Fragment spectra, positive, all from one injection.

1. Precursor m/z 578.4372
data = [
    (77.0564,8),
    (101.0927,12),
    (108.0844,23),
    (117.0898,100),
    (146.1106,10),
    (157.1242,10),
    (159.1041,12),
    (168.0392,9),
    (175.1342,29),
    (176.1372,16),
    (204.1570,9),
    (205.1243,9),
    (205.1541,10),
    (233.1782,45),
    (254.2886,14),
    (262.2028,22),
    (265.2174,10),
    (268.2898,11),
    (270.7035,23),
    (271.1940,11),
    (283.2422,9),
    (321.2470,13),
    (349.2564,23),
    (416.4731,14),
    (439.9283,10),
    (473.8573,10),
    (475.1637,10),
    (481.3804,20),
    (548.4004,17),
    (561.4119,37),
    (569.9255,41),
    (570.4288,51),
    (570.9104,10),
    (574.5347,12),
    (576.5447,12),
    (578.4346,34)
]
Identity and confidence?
No annotation. RT 584 s.

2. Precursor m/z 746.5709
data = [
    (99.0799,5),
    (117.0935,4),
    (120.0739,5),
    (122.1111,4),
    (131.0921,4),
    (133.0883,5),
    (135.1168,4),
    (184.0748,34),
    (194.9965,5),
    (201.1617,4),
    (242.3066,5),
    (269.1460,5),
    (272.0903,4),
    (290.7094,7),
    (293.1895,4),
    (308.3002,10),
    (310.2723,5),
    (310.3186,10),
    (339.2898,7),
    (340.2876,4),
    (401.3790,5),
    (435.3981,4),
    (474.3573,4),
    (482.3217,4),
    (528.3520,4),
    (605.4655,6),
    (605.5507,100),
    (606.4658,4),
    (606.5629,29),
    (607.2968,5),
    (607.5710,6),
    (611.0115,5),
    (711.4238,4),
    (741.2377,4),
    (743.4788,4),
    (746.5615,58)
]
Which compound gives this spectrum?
Composition C41H81NO8P+; not identified further. Likely class: Glycerophospholipids. RT 626 s.
Assigned peaks: m/z 99.0799 C6H11O+ | m/z 184.0748 C12H10NO+ | m/z 310.2723 C19H36NO2+ | m/z 339.2898 C21H39O3+ | m/z 401.3790 C28H49O+ | m/z 605.5507 C39H73O4+ | m/z 746.5615 precursor

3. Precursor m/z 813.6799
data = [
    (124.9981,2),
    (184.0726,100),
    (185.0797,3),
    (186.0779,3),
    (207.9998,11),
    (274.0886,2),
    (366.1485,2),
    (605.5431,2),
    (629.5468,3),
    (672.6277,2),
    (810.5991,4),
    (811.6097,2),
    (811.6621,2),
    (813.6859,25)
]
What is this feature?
Level 3: SM 42:2;O2 | C47H93N2O6P | [M+H]+. RT 629 s.
Assigned peaks: m/z 184.0726 C5H15NO4P+ | m/z 207.9998 C5H7NO6P+ | m/z 813.6859 precursor

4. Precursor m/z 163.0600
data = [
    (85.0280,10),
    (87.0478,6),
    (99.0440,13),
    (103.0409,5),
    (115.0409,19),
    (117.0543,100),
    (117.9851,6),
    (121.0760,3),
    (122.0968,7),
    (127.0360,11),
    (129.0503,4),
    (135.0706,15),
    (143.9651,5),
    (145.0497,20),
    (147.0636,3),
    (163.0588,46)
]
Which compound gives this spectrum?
Composition C6H11O5+; not identified further. RT 579 s.
Assigned peaks: m/z 85.0280 C4H5O2+ | m/z 99.0440 C5H7O2+ | m/z 117.0543 C5H9O3+ | m/z 145.0497 C6H9O4+ | m/z 163.0588 precursor

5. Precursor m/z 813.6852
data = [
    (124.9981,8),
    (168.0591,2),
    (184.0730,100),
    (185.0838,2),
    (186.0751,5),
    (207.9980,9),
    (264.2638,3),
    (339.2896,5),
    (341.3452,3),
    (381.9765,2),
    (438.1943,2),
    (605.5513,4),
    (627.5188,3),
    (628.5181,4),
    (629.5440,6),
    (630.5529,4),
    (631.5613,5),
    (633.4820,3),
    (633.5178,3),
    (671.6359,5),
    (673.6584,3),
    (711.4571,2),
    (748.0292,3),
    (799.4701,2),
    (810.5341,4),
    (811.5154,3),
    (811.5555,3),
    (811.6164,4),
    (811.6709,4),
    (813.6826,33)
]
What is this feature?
SM 42:2;O2, C47H93N2O6P, [M+H]+; sphingomyelin by its class-specific fragments. Sum composition; the individual chains are not resolved. RT 597 s.
Assigned peaks: m/z 184.0730 C5H15NO4P+ | m/z 813.6826 precursor

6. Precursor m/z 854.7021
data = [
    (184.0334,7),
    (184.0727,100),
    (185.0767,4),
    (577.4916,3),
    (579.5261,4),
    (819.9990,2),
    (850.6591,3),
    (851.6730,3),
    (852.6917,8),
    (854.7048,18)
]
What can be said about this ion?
[M+H]+ of PC O-42:3, C50H96NO7P (rule-based lipid annotation). RT 620 s.
Assigned peaks: m/z 184.0727 C5H15NO4P+ | m/z 854.7048 precursor

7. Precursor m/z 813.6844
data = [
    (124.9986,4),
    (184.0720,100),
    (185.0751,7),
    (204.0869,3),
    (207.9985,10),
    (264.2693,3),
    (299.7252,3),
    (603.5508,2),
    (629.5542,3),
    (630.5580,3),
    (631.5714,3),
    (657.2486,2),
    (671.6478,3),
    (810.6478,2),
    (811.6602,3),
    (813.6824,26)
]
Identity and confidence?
Lipid: SM 42:2;O2 (C47H93N2O6P, [M+H]+). RT 594 s.
Assigned peaks: m/z 184.0720 C5H15NO4P+ | m/z 207.9985 C5H7NO6P+ | m/z 813.6824 precursor

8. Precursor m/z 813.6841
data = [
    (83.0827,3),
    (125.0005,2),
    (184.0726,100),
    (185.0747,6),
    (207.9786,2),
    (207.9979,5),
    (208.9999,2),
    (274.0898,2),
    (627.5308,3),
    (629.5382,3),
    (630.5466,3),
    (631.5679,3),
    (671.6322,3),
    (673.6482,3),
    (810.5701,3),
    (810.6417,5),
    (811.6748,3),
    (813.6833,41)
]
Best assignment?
Lipid: SM 42:2;O2 (C47H93N2O6P, [M+H]+). RT 630 s.
Assigned peaks: m/z 184.0726 C5H15NO4P+ | m/z 813.6833 precursor

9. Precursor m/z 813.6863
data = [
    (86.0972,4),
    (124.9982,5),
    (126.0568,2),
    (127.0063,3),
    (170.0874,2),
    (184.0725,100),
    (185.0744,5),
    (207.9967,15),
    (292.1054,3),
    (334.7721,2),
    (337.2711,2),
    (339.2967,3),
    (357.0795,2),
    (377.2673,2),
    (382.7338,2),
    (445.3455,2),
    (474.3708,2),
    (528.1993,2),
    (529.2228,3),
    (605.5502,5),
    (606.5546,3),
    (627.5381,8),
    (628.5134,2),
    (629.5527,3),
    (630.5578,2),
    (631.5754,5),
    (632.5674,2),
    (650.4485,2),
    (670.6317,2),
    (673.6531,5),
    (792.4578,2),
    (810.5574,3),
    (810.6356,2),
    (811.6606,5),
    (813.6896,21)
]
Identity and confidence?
SM 42:2;O2, C47H93N2O6P, [M+H]+; sphingomyelin by its class-specific fragments. Only the total of carbons and double bonds is known. RT 596 s.
Assigned peaks: m/z 86.0972 C5H12N+ | m/z 184.0725 C5H15NO4P+ | m/z 813.6896 precursor

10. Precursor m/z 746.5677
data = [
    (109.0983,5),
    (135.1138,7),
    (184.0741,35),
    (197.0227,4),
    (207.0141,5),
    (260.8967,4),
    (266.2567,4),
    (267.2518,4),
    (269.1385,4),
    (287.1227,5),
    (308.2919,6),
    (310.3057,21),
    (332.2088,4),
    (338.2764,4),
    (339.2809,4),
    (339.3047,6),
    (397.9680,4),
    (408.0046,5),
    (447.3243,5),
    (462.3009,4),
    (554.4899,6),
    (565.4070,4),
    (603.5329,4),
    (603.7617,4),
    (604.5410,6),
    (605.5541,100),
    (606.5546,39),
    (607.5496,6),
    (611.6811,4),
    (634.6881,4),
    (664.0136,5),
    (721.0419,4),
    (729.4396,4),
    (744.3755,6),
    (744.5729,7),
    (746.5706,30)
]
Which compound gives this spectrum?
Composition C41H81NO8P+; not identified further. Likely class: Glycerophospholipids. RT 611 s.
Assigned peaks: m/z 269.1385 C14H21O5+ | m/z 287.1227 C10H24O7P+ | m/z 308.2919 C20H38NO+ | m/z 339.3047 C25H39+ | m/z 447.3243 C24H48O5P+ | m/z 603.5329 C39H71O4+ | m/z 604.5410 C35H75NO4P+ | m/z 605.5541 C39H73O4+ | m/z 746.5706 precursor

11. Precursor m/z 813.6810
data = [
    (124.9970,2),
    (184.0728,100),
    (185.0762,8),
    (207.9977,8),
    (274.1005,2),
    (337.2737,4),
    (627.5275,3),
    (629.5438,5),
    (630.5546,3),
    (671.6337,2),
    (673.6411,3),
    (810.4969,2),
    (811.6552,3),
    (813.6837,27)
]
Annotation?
SM 42:2;O2, C47H93N2O6P, [M+H]+; sphingomyelin by its class-specific fragments. Only the total of carbons and double bonds is known. RT 628 s.
Assigned peaks: m/z 184.0728 C5H15NO4P+ | m/z 813.6837 precursor

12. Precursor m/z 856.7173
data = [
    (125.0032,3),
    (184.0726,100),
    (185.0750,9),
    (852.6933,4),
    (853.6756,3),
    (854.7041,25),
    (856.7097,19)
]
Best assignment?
Lipid: PC O-42:2 (C50H98NO7P, [M+H]+). RT 625 s.
Assigned peaks: m/z 184.0726 C5H15NO4P+ | m/z 856.7097 precursor

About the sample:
Organism or sample type: Homo sapiens
Acquired on: maXis
Study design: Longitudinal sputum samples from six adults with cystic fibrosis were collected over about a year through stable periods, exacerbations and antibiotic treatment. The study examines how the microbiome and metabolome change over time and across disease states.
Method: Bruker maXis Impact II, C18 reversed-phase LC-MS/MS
Extract: ethyl acetate and methanol
Clinical group: cystic fibrosis
Material: sputum
Title: Longitudinal CF Sputum Samples
Accession: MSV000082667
